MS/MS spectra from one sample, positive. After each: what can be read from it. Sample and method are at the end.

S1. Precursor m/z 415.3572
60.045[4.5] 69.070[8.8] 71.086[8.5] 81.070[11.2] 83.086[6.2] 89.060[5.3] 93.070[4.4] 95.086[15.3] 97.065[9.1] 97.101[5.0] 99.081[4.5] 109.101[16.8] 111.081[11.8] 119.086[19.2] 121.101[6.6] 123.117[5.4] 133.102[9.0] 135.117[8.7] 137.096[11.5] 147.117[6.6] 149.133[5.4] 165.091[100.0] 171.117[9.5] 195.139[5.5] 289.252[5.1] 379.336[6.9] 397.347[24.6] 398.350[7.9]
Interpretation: Ion formula C28H47O2+; adduct and structure open. RT 6.2 min.
Peak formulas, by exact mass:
- 397.347 = C28H45O+
- 379.336 = C28H43+
- 289.252 = C20H33O+
- 195.139 = C12H19O2+
- 171.117 = C13H15+
- 165.091 = C10H13O2+
- 149.133 = C11H17+
- 147.117 = C11H15+
- 137.096 = C9H13O+
- 135.117 = C10H15+
- 133.102 = C10H13+
- 123.117 = C9H15+
- 119.086 = C9H11+
- 111.081 = C7H11O+
- 109.101 = C8H13+
- 99.081 = C6H11O+
- 97.101 = C7H13+
- 97.065 = C6H9O+
- 95.086 = C7H11+
- 93.070 = C7H9+
- 83.086 = C6H11+
- 81.070 = C6H9+
- 71.086 = C5H11+
- 69.070 = C5H9+

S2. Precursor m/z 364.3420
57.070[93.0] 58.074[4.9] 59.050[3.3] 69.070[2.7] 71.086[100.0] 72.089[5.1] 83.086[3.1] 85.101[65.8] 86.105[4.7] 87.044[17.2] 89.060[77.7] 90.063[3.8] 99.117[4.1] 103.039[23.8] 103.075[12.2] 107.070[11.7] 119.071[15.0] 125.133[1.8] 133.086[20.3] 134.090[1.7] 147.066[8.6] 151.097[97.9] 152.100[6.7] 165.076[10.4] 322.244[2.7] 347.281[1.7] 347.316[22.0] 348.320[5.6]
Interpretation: Ion C20H46NO4+, likely [M+NH4]+ of C20H42O4; structure open. Likely class: Organooxygen compounds. RT 6.3 min.
Candidates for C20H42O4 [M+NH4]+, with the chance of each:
- 2-[2-(2-tetradecoxyethoxy)ethoxy]ethanol, CCCCCCCCCCCCCCOCCOCCOCCO 0.44
- not listed 0.56
Peak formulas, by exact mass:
- 347.316 = C20H43O4+
- 151.097 = C6H15O4+
- 119.071 = C5H11O3+
- 107.070 = C4H11O3+
- 103.075 = C5H11O2+
- 103.039 = C4H7O3+
- 99.117 = C7H15+
- 87.044 = C4H7O2+
- 85.101 = C6H13+
- 71.086 = C5H11+
- 57.070 = C4H9+

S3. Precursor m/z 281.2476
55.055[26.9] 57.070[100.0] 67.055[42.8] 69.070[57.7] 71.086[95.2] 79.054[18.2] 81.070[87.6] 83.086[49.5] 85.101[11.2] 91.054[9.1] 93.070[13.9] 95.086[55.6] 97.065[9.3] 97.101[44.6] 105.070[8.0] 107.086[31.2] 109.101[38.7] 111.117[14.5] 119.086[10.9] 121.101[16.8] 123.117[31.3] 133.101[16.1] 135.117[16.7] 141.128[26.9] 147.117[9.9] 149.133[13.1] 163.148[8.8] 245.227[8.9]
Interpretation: Ion formula C18H33O2+; adduct and structure open. Likely class: Fatty Acyls. RT 6.3 min.
Peak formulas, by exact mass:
- 245.227 = C18H29+
- 163.148 = C12H19+
- 149.133 = C11H17+
- 147.117 = C11H15+
- 141.128 = C9H17O+
- 135.117 = C10H15+
- 133.101 = C10H13+
- 123.117 = C9H15+
- 119.086 = C9H11+
- 111.117 = C8H15+
- 109.101 = C8H13+
- 107.086 = C8H11+
- 105.070 = C8H9+
- 97.101 = C7H13+
- 97.065 = C6H9O+
- 95.086 = C7H11+
- 93.070 = C7H9+
- 91.054 = C7H7+
- 85.101 = C6H13+
- 83.086 = C6H11+
- 81.070 = C6H9+
- 79.054 = C6H7+
- 71.086 = C5H11+
- 69.070 = C5H9+
- 67.055 = C5H7+
- 57.070 = C4H9+
- 55.055 = C4H7+

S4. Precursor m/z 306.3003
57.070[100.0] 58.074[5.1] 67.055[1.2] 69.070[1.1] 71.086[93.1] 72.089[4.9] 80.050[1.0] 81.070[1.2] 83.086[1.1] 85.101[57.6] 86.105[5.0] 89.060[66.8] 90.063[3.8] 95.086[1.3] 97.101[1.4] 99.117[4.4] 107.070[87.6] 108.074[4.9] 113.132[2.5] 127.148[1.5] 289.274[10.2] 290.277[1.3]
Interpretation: Ion C17H40NO3+, likely [M+NH4]+ of C17H36O3; structure open. RT 6.2 min.
Candidates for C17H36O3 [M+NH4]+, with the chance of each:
- 2-(2-tridecoxyethoxy)ethanol, CCCCCCCCCCCCCOCCOCCO 0.17
- not listed 0.83
Peak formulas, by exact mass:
- 289.274 = C17H37O3+
- 107.070 = C4H11O3+
- 99.117 = C7H15+
- 85.101 = C6H13+
- 71.086 = C5H11+
- 57.070 = C4H9+

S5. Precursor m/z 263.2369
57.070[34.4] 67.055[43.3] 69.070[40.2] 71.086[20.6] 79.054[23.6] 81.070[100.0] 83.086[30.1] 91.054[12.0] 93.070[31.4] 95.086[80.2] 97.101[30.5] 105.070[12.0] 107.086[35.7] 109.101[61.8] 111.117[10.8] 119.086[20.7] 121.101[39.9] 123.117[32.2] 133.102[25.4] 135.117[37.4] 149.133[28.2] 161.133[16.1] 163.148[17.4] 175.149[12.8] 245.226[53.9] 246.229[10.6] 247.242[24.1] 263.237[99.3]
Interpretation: Ion formula C18H31O+; adduct and structure open. Likely class: Fatty Acyls. RT 6.3 min.
Peak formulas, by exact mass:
- 263.237 = C18H31O+ precursor
- 245.226 = C18H29+
- 175.149 = C13H19+
- 163.148 = C12H19+
- 161.133 = C12H17+
- 149.133 = C11H17+
- 135.117 = C10H15+
- 133.102 = C10H13+
- 123.117 = C9H15+
- 119.086 = C9H11+
- 111.117 = C8H15+
- 109.101 = C8H13+
- 107.086 = C8H11+
- 105.070 = C8H9+
- 97.101 = C7H13+
- 95.086 = C7H11+
- 93.070 = C7H9+
- 91.054 = C7H7+
- 83.086 = C6H11+
- 81.070 = C6H9+
- 79.054 = C6H7+
- 71.086 = C5H11+
- 69.070 = C5H9+
- 67.055 = C5H7+
- 57.070 = C4H9+

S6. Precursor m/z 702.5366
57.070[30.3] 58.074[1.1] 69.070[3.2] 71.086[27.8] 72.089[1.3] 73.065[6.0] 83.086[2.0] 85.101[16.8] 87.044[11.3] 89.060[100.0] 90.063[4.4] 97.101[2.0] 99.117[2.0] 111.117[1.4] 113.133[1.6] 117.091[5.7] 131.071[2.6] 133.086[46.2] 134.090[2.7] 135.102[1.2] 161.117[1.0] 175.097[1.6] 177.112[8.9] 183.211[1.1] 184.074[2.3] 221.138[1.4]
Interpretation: Ion C35H76NO12+, likely [M+NH4]+ of C35H72O12; structure open. Likely class: Organooxygen compounds. RT 6.2 min.
Candidates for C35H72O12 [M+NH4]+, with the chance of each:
- CCCCCCCCCCCCCOCCOCCOCCOCCOCCOCCOCCOCCOCCOCCOCCO 0.30
- CC(C)CCCCCCCCCCOCCOCCOCCOCCOCCOCCOCCOCCOCCOCCOCCO 0.08
- not listed 0.62
Peak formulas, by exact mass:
- 177.112 = C8H17O4+
- 133.086 = C6H13O3+
- 117.091 = C6H13O2+
- 89.060 = C4H9O2+
- 87.044 = C4H7O2+
- 85.101 = C6H13+
- 73.065 = C4H9O+
- 71.086 = C5H11+
- 57.070 = C4H9+

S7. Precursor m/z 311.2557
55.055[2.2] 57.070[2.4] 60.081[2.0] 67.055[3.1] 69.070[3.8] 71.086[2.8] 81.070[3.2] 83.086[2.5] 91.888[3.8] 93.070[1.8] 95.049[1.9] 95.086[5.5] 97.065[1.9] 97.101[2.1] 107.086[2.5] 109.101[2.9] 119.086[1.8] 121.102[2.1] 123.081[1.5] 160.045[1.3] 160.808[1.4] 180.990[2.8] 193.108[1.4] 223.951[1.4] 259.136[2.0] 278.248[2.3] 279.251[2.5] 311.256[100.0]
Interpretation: Ion C17H36NaO3+, likely [M+Na]+ of C17H36O3; structure open. This ion alone may not settle the call. RT 6.3 min.
Peak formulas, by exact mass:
- 311.256 = C17H36NaO3+ precursor
- 109.101 = C8H13+
- 107.086 = C8H11+
- 97.101 = C7H13+
- 97.065 = C6H9O+
- 95.086 = C7H11+
- 93.070 = C7H9+
- 83.086 = C6H11+
- 81.070 = C6H9+
- 71.086 = C5H11+
- 69.070 = C5H9+
- 67.055 = C5H7+
- 57.070 = C4H9+
- 55.055 = C4H7+

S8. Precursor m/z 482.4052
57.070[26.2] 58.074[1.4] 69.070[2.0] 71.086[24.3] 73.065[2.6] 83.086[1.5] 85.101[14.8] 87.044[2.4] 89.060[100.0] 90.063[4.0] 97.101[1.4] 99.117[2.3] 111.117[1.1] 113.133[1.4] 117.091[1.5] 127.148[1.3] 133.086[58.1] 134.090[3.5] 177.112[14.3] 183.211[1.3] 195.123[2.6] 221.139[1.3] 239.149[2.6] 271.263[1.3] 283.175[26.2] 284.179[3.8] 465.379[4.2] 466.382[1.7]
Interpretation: Ion C25H56NO7+, likely [M+NH4]+ of C25H52O7; structure open. Likely class: Organooxygen compounds. RT 6.3 min.
Candidates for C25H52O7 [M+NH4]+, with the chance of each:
- CCCCCCCCCCCCCOCCOCCOCCOCCOCCOCCO 0.30
- CC(C)CCCCCCCCCCOCCOCCOCCOCCOCCOCCO 0.11
- not listed 0.59
Peak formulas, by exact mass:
- 465.379 = C25H53O7+
- 283.175 = C12H27O7+
- 85.101 = C6H13+
- 71.086 = C5H11+
- 57.070 = C4H9+

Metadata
Sample origin: Homo sapiens
MS platform: Q Exactive
Study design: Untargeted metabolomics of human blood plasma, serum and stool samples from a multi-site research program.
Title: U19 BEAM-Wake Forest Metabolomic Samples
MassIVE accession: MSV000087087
